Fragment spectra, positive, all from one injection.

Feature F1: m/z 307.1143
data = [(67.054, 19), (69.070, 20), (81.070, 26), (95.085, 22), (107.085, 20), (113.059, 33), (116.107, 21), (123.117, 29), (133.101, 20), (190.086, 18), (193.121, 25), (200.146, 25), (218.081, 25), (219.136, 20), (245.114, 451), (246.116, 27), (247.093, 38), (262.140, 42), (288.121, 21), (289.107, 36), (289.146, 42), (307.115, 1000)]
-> Ion C14H20NaO6+, likely [M+Na]+ of C14H20O6; structure open. Observed at 3.4 min.
Peaks: 67.054: C5H7+; 69.070: C5H9+; 81.070: C6H9+; 95.085: C7H11+; 107.085: C8H11+; 113.059: C6H9O2+; 123.117: C9H15+; 133.101: C10H13+; 193.121: C12H17O2+; 245.114: C13H18NaO3+ loss of CH2O3; 247.093: C12H16NaO4+ loss of C2H4O2; 307.115: C14H20NaO6+ (precursor)

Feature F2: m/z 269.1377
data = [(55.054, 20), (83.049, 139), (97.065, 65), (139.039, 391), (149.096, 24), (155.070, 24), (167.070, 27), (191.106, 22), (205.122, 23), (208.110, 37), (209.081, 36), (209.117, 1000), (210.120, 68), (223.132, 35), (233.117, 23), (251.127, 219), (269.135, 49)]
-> The ion is C14H21O5+. Observed at 3.4 min.
Peaks: 83.049: C5H7O+; 97.065: C6H9O+; 139.039: C7H7O3+; 209.117: C12H17O3+ loss of C2H4O2; 251.127: C14H19O4+ loss of H2O; 269.135: C14H21O5+ (precursor)

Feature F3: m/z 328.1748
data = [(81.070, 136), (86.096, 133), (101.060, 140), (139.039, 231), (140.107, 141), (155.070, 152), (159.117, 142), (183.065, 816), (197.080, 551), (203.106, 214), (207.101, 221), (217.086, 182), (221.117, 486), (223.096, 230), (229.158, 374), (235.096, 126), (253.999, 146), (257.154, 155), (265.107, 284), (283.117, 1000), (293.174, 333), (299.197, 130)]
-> Ion C16H26NO6+, likely [M+NH4]+ of C16H22O6; structure open. Observed at 3.5 min.
Peaks: 81.070: C6H9+; 101.060: C5H9O2+; 139.039: C7H7O3+; 155.070: C8H11O3+; 159.117: C12H15+; 183.065: C9H11O4+; 197.080: C10H13O4+; 203.106: C13H15O2+; 207.101: C12H15O3+; 217.086: C13H13O3+; 221.117: C13H17O3+; 223.096: C12H15O4+; 235.096: C13H15O4+ loss of C3H11NO2; 265.107: C14H17O5+ loss of C2H9NO; 283.117: C14H19O6+ loss of C2H7N

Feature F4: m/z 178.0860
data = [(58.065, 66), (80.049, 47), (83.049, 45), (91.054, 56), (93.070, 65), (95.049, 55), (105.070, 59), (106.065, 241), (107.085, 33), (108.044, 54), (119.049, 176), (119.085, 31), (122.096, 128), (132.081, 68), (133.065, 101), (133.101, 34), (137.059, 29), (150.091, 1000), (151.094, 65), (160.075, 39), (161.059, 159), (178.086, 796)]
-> The ion is C10H12NO2+. Observed at 3.5 min.
Peaks: 58.065: C3H8N+; 80.049: C5H6N+ loss of C5H6O2; 83.049: C5H7O+ loss of C5H5NO; 91.054: C7H7+ loss of C3H5NO2; 93.070: C7H9+ loss of C3H3NO2; 95.049: C6H7O+ loss of C4H5NO; 105.070: C8H9+ loss of C2H3NO2; 106.065: C7H8N+ loss of C3H4O2; 108.044: C6H6NO+ loss of C4H6O; 119.049: C8H7O+ loss of C2H5NO; 122.096: C8H12N+ loss of C2O2; 132.081: C9H10N+ loss of CH2O2; 133.065: C9H9O+ loss of CH3NO; 150.091: C9H12NO+ loss of CO; 161.059: C10H9O2+ loss of NH3; 178.086: C10H12NO2+ (precursor)

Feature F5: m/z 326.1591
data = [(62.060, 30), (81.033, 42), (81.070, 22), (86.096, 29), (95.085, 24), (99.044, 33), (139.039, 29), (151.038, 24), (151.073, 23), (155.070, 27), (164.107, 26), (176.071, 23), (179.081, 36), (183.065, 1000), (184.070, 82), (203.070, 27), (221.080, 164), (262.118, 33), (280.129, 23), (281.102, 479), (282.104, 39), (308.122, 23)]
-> The ion is C16H24NO6+. Observed at 3.4 min.
Peaks: 81.033: C5H5O+; 183.065: C9H11O4+; 221.080: C12H13O4+; 281.102: C14H17O6+ loss of C2H7N

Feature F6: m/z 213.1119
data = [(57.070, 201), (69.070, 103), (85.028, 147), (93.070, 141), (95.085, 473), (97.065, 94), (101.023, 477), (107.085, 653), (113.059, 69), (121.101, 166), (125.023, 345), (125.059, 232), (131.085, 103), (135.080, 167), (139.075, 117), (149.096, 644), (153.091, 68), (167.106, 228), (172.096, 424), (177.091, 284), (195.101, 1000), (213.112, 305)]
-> The ion is C11H17O4+. Observed at 3.3 min.
Peaks: 57.070: C4H9+; 69.070: C5H9+; 85.028: C4H5O2+; 93.070: C7H9+; 95.085: C7H11+; 97.065: C6H9O+; 101.023: C4H5O3+; 107.085: C8H11+; 113.059: C6H9O2+; 125.023: C6H5O3+ loss of C5H12O; 125.059: C7H9O2+ loss of C4H8O2; 131.085: C10H11+ loss of CH6O4; 135.080: C9H11O+ loss of C2H6O3; 139.075: C8H11O2+ loss of C3H6O2; 149.096: C10H13O+ loss of CH2O2 + H2O; 153.091: C9H13O2+ loss of C2H4O2; 167.106: C10H15O2+ loss of CH2O2; 177.091: C11H13O2+ loss of 2 H2O; 195.101: C11H15O3+ loss of H2O; 213.112: C11H17O4+ (precursor)

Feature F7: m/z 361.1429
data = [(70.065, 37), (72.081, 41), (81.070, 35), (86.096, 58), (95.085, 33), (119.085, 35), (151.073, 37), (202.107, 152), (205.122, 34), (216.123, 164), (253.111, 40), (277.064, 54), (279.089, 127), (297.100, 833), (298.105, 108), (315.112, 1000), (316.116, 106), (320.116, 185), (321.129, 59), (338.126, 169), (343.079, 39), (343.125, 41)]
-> No confident match or formula. Observed at 3.5 min.

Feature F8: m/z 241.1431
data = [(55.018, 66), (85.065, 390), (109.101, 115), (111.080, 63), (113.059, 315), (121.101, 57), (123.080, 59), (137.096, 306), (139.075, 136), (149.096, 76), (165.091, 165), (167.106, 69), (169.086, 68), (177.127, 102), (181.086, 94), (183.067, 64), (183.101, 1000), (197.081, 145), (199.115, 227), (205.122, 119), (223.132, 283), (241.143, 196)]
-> Ion C13H21O4+, likely [M+H]+ of C13H20O4; structure open. Observed at 3.3 min.
Peaks: 55.018: C3H3O+; 85.065: C5H9O+; 109.101: C8H13+; 111.080: C7H11O+; 113.059: C6H9O2+; 123.080: C8H11O+; 137.096: C9H13O+; 139.075: C8H11O2+; 149.096: C10H13O+ loss of C3H8O3; 165.091: C10H13O2+ loss of C3H8O2; 167.106: C10H15O2+ loss of C3H6O2; 169.086: C9H13O3+ loss of C4H8O; 177.127: C12H17O+ loss of CH2O2 + H2O; 181.086: C10H13O3+ loss of C3H8O; 183.101: C10H15O3+ loss of C3H6O; 197.081: C10H13O4+ loss of C3H8; 205.122: C13H17O2+ loss of 2 H2O; 223.132: C13H19O3+ loss of H2O; 241.143: C13H21O4+ (precursor)

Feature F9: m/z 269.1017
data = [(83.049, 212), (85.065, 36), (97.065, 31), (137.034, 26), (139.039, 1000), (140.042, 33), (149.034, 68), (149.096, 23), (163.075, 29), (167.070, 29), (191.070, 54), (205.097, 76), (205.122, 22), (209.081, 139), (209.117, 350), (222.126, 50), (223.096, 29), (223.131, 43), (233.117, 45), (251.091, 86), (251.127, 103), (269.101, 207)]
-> Ion C13H17O6+, likely [M+H]+ of C13H16O6; structure open. Observed at 3.3 min.
Peaks: 83.049: C5H7O+; 139.039: C7H7O3+; 191.070: C11H11O3+ loss of C2H6O3; 209.081: C11H13O4+ loss of C2H4O2; 251.091: C13H15O5+ loss of H2O; 269.101: C13H17O6+ (precursor)

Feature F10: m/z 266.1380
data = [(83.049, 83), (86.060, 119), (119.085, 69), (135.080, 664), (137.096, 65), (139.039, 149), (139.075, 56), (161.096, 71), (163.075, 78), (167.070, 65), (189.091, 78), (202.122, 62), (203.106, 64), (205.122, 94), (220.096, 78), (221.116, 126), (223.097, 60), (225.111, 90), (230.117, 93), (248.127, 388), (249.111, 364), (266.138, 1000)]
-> The ion is C14H20NO4+. Observed at 3.4 min.
Peaks: 83.049: C5H7O+; 86.060: C4H8NO+; 119.085: C9H11+; 135.080: C9H11O+; 137.096: C9H13O+; 139.039: C7H7O3+; 139.075: C8H11O2+; 161.096: C11H13O+; 163.075: C10H11O2+; 167.070: C9H11O3+ loss of C5H9NO; 189.091: C12H13O2+ loss of C2H7NO2; 202.122: C13H16NO+ loss of CH2O2 + H2O; 203.106: C13H15O2+ loss of CH5NO2; 205.122: C13H17O2+ loss of CH3NO2; 220.096: C12H14NO3+ loss of C2H6O; 221.116: C13H17O3+ loss of CH3NO; 223.097: C12H15O4+ loss of C2H5N; 225.111: C12H17O4+ loss of C2H3N; 230.117: C14H16NO2+ loss of 2 H2O; 248.127: C14H18NO3+ loss of H2O; 249.111: C14H17O4+ loss of NH3; 266.138: C14H20NO4+ (precursor)

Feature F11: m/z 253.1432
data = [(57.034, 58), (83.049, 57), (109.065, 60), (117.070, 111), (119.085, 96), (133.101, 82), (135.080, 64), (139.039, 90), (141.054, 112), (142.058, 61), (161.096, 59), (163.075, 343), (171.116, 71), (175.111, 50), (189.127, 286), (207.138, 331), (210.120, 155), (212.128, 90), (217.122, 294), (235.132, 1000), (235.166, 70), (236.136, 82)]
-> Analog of 9a-hydroxy-3,4a,5-trimethyl-5,6,7,8,8a,9-hexahydro-4H-benzo[f][1]benzofuran-2-one (CC1=C2CC3(C)C(C)CCCC3CC2(O)OC1=O); mass difference +1.9793, +O -CH2. Ion C14H21O4+, neutral C14H20O4. The link is tentative. Observed at 3.5 min.
Peaks: 83.049: C5H7O+; 109.065: C7H9O+; 117.070: C9H9+; 119.085: C9H11+; 133.101: C10H13+; 135.080: C9H11O+; 139.039: C7H7O3+; 141.054: C7H9O3+; 161.096: C11H13O+ loss of C3H8O3; 163.075: C10H11O2+ loss of C4H10O2; 189.127: C13H17O+ loss of CH2O2 + H2O; 207.138: C13H19O2+ loss of CH2O2; 217.122: C14H17O2+ loss of 2 H2O; 235.132: C14H19O3+ loss of H2O

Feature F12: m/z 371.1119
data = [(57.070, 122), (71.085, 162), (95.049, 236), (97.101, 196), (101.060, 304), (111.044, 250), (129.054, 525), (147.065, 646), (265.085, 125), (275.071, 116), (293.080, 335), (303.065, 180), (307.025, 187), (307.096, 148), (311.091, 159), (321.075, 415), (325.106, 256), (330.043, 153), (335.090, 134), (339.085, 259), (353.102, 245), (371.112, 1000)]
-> Formula only (level 4): ion C20H19O7+; adduct uncertain. Observed at 3.5 min.
Peaks: 57.070: C4H9+; 71.085: C5H11+; 95.049: C6H7O+; 101.060: C5H9O2+; 111.044: C6H7O2+; 129.054: C6H9O3+; 147.065: C6H11O4+; 265.085: C17H13O3+; 275.071: C18H11O3+ loss of C2H8O4; 293.080: C18H13O4+ loss of C2H6O3; 303.065: C19H11O4+ loss of CH8O3; 307.096: C19H15O4+ loss of CH2O2 + H2O; 311.091: C18H15O5+ loss of C2H4O2; 321.075: C19H13O5+ loss of CH6O2; 325.106: C19H17O5+ loss of CH2O2; 335.090: C20H15O5+ loss of 2 H2O; 339.085: C19H15O6+ loss of CH4O; 353.102: C20H17O6+ loss of H2O; 371.112: C20H19O7+ (precursor)

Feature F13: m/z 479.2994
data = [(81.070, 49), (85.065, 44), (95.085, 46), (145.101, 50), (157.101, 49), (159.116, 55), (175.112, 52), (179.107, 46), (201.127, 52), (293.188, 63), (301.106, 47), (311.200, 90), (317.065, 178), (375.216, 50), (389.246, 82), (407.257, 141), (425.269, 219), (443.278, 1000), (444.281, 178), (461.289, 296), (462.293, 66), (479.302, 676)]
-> Unassigned. Observed at 3.5 min.

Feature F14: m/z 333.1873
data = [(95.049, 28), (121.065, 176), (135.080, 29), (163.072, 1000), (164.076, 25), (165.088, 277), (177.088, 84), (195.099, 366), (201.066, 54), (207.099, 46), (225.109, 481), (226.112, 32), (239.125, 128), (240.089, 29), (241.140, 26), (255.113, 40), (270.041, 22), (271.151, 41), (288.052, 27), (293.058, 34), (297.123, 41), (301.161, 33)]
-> Ion C12H25N6O5+, likely [M+H]+ of C12H24N6O5; structure open. Observed at 3.3 min.
Candidates for C12H24N6O5 [M+H]+, with the chance of each: 0.47 COCN(COC)c1nc(NCO)nc(N(COC)COC)n1; 0.30 COCNc1nc(N(CO)COC)nc(N(COC)COC)n1; 0.23 not listed
Peaks: 121.065: C8H9O+; 163.072: C6H7N6+; 165.088: C6H9N6+; 177.088: C7H9N6+; 239.125: C9H15N6O2+ loss of C3H10O3; 271.151: C10H19N6O3+ loss of C2H6O2

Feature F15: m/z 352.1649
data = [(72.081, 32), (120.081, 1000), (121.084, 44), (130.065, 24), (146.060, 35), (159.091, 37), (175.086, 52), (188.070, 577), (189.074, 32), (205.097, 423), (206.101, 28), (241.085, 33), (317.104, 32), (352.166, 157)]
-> H-phe-trp-oh, C20H21N3O3, [M+H]+, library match (level 2). SMILES NC(Cc1ccccc1)C(=O)NC(Cc1c[nH]c2ccccc12)C(=O)O. (Organic acids and derivatives > Carboxylic acids and derivatives). Observed at 3.3 min.
Peaks: 72.081: C4H10N+; 120.081: C8H10N+ phenylalanine immonium; 130.065: C9H8N+ indolylmethyl (quinolinium); 146.060: C9H8NO+; 159.091: C10H11N2+ tryptophan immonium; 175.086: C10H11N2O+; 188.070: C11H10NO2+ (*C(Cc1c[nH]c2ccccc12)C(=O)O); 205.097: C11H13N2O2+ (*NC(Cc1c[nH]c2ccccc12)C(=O)O); 352.166: C20H22N3O3+ (precursor)

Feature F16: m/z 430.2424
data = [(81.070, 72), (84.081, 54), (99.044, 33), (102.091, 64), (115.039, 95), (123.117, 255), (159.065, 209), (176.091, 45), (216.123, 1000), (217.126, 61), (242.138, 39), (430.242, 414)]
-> The ion is C21H36NO8+. Likely class: Carboxylic acids and derivatives. Observed at 3.4 min.
Peaks: 81.070: C6H9+; 84.081: C5H10N+; 102.091: C5H12NO+; 115.039: C5H7O3+; 123.117: C9H15+; 159.065: C7H11O4+; 176.091: C7H14NO4+; 216.123: C10H18NO4+; 430.242: C21H36NO8+ (precursor)

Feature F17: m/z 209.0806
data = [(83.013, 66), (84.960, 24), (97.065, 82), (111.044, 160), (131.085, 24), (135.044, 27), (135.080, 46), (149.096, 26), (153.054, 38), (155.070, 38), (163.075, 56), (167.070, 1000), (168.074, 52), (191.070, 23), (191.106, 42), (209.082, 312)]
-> The ion is C11H13O4+. Observed at 3.4 min.
Peaks: 83.013: C4H3O2+; 97.065: C6H9O+; 111.044: C6H7O2+ loss of C5H6O2; 135.080: C9H11O+ loss of C2H2O3; 163.075: C10H11O2+ loss of CH2O2; 167.070: C9H11O3+ loss of C2H2O; 209.082: C11H13O4+ (precursor)

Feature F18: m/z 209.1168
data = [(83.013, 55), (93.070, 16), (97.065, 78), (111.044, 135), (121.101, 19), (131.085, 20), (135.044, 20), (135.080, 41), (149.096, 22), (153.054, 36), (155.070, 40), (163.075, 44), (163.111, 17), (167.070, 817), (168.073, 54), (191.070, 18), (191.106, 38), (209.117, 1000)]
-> The ion is C12H17O3+. Observed at 3.4 min.
Peaks: 83.013: C4H3O2+; 97.065: C6H9O+; 111.044: C6H7O2+ loss of C6H10O; 135.080: C9H11O+ loss of C3H6O2; 153.054: C8H9O3+ loss of C4H8; 155.070: C8H11O3+ loss of C4H6; 163.075: C10H11O2+ loss of C2H6O; 167.070: C9H11O3+ loss of C3H6; 191.106: C12H15O2+ loss of H2O; 209.117: C12H17O3+ (precursor)

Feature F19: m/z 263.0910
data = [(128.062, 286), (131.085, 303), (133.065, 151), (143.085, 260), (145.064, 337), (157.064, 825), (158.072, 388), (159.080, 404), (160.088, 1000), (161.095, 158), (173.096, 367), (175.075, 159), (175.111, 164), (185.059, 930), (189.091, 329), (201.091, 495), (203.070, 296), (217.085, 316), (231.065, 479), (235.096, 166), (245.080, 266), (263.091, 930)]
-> The ion is C14H15O5+. Observed at 3.3 min.
Candidates for C14H14O5 [M+H]+, with the chance of each: 0.06 COc1cc(C)c2c(c1)C1OC(=O)CC1(C)OC2=O; 0.05 COC(=O)C12CC(=O)OC1c1cc(OC)ccc1C2; 0.05 CC=C1C(=O)OC23C=CC4C(OC)=COC(OC12)C43 (in silico); 0.03 COC(=O)C1=CC2C=C(C)C1C1(CCC(=O)O1)C2=O; 0.81 not listed
Peaks: 128.062: C10H8+•; 131.085: C10H11+; 133.065: C9H9O+; 143.085: C11H11+; 145.064: C10H9O+; 157.064: C11H9O+; 158.072: C11H10O+•; 159.080: C11H11O+; 160.088: C11H12O+•; 161.095: C11H13O+; 173.096: C12H13O+ loss of C2H2O4; 175.075: C11H11O2+ loss of C3H4O3; 175.111: C12H15O+ loss of C2O4; 185.059: C12H9O2+ loss of C2H6O3; 189.091: C12H13O2+ loss of C2H2O3; 201.091: C13H13O2+ loss of CH2O3; 203.070: C12H11O3+ loss of C2H4O2; 217.085: C13H13O3+ loss of CH2O2; 231.065: C13H11O4+ loss of CH4O; 235.096: C13H15O4+ loss of CO; 245.080: C14H13O4+ loss of H2O; 263.091: C14H15O5+ (precursor)

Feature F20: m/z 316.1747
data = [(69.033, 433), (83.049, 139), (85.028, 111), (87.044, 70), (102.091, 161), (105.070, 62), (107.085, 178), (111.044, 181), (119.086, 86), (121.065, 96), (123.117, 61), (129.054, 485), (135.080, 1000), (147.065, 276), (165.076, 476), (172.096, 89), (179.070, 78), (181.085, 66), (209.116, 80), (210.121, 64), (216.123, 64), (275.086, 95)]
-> The ion is C15H26NO6+. Observed at 3.3 min.
Peaks: 69.033: C4H5O+; 83.049: C5H7O+; 85.028: C4H5O2+; 87.044: C4H7O2+; 105.070: C8H9+; 107.085: C8H11+; 111.044: C6H7O2+; 119.086: C9H11+; 121.065: C8H9O+; 123.117: C9H15+; 129.054: C6H9O3+; 135.080: C9H11O+; 147.065: C6H11O4+; 165.076: C6H13O5+; 172.096: C8H14NO3+; 181.085: C10H13O3+; 209.116: C12H17O3+; 216.123: C10H18NO4+

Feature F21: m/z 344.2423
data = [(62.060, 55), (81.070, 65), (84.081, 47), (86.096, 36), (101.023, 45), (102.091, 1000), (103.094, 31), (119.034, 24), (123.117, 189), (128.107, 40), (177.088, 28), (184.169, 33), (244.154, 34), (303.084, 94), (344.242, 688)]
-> Ion C18H34NO5+, likely [M+H]+ of C18H33NO5; structure open. Likely class: Fatty Acyls. Observed at 3.4 min.
Candidates for C18H33NO5 [M+H]+, with the chance of each: 0.07 CCCOC(=O)CCC(=O)OC1CC(C)(C)N(CCO)C(C)(C)C1 (in silico); 0.04 CC(C)OC(=O)CCC(=O)OC1CC(C)(C)N(CCO)C(C)(C)C1 (in silico); 0.89 not listed
Peaks: 62.060: C2H8NO+; 81.070: C6H9+; 84.081: C5H10N+; 101.023: C4H5O3+; 102.091: C5H12NO+; 123.117: C9H15+; 128.107: C7H14NO+; 344.242: C18H34NO5+ (precursor)

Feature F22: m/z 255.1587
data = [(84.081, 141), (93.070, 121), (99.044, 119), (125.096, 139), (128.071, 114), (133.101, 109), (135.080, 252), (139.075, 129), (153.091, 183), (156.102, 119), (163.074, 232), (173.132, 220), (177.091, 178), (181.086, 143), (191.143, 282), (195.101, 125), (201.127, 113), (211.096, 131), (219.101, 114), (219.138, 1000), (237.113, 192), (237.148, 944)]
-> Precursor ion composition C14H23O4+; no structure assigned. Observed at 3.4 min.
Peaks: 93.070: C7H9+; 99.044: C5H7O2+; 125.096: C8H13O+; 133.101: C10H13+; 135.080: C9H11O+; 139.075: C8H11O2+; 153.091: C9H13O2+; 173.132: C13H17+ loss of CH6O4; 177.091: C11H13O2+ loss of C3H10O2; 181.086: C10H13O3+ loss of C4H10O; 191.143: C13H19O+ loss of CH2O2 + H2O; 195.101: C11H15O3+ loss of C3H8O; 201.127: C14H17O+ loss of 3 H2O; 211.096: C11H15O4+ loss of C3H8; 219.138: C14H19O2+ loss of 2 H2O; 237.148: C14H21O3+ loss of H2O

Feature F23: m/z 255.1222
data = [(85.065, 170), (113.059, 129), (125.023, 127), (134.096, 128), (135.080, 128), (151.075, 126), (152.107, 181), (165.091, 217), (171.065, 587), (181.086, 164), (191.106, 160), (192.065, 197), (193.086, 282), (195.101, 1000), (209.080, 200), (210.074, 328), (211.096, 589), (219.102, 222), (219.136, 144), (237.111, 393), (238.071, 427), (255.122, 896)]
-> Ion C13H19O5+, likely [M+H]+ of C13H18O5; structure open. Observed at 3.3 min.
Peaks: 85.065: C5H9O+; 113.059: C6H9O2+; 125.023: C6H5O3+; 135.080: C9H11O+; 151.075: C9H11O2+; 165.091: C10H13O2+ loss of C3H6O3; 171.065: C8H11O4+ loss of C5H8O; 181.086: C10H13O3+ loss of C3H6O2; 191.106: C12H15O2+ loss of CH2O2 + H2O; 193.086: C11H13O3+ loss of C2H6O2; 195.101: C11H15O3+ loss of C2H4O2; 209.080: C11H13O4+ loss of C2H6O; 211.096: C11H15O4+ loss of C2H4O; 219.102: C13H15O3+ loss of 2 H2O; 237.111: C13H17O4+ loss of H2O; 255.122: C13H19O5+ (precursor)

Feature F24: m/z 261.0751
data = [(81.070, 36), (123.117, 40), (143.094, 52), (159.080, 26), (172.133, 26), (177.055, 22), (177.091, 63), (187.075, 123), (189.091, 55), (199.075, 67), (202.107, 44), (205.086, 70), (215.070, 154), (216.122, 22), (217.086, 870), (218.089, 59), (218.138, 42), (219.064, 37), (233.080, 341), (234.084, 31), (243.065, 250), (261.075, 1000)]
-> Ion C14H13O5+, likely [M+H]+ of C14H12O5; structure open. Observed at 3.5 min.
Candidates, with the chance of each: 0.19 1-deoxyrubralactone, COc1cc(O)c2c(=O)oc3c(c2c1)C(C)CC3=O as [M+H]+; 0.07 Alternarienonic acid, COc1cc(O)c(C(=O)O)c(C2=C(C)CC(O)C2=O)c1 as [M+H-H2O]+; 0.74 not listed
Peaks: 81.070: C6H9+; 177.091: C11H13O2+ loss of C3O3; 187.075: C12H11O2+ loss of C2H2O3; 189.091: C12H13O2+ loss of C2O3; 199.075: C13H11O2+ loss of CH2O3; 205.086: C12H13O3+ loss of C2O2; 215.070: C13H11O3+ loss of CH2O2; 217.086: C13H13O3+ loss of CO2; 219.064: C12H11O4+ loss of C2H2O; 233.080: C13H13O4+ loss of CO; 243.065: C14H11O4+ loss of H2O; 261.075: C14H13O5+ (precursor)

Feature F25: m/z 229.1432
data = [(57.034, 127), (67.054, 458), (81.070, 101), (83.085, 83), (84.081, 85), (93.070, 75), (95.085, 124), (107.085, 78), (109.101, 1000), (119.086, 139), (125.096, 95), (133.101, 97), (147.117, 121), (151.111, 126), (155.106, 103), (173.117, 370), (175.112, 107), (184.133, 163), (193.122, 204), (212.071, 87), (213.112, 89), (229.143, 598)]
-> Ion C12H21O4+, likely [M+H]+ of C12H20O4; structure open. Observed at 3.4 min.
Peaks: 57.034: C3H5O+; 67.054: C5H7+; 81.070: C6H9+; 83.085: C6H11+; 93.070: C7H9+; 95.085: C7H11+; 107.085: C8H11+; 109.101: C8H13+; 119.086: C9H11+; 125.096: C8H13O+; 133.101: C10H13+ loss of C2H8O4; 147.117: C11H15+ loss of CH6O4; 151.111: C10H15O+ loss of C2H6O3; 155.106: C9H15O2+ loss of C3H6O2; 173.117: C9H17O3+ loss of C3H4O; 175.112: C12H15O+ loss of 3 H2O; 193.122: C12H17O2+ loss of 2 H2O; 213.112: C11H17O4+ loss of CH4; 229.143: C12H21O4+ (precursor)

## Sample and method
Sample origin: Alternaria
Instrument: Q Exactive
Study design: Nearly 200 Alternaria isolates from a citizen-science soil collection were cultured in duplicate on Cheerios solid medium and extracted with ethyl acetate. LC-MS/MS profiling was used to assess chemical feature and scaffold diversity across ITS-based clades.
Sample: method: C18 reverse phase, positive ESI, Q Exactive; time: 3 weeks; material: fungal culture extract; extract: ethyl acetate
Study: Chemical and Genetic Fungal Diversity
Keywords: LCMS, ALTERNARIA
MassIVE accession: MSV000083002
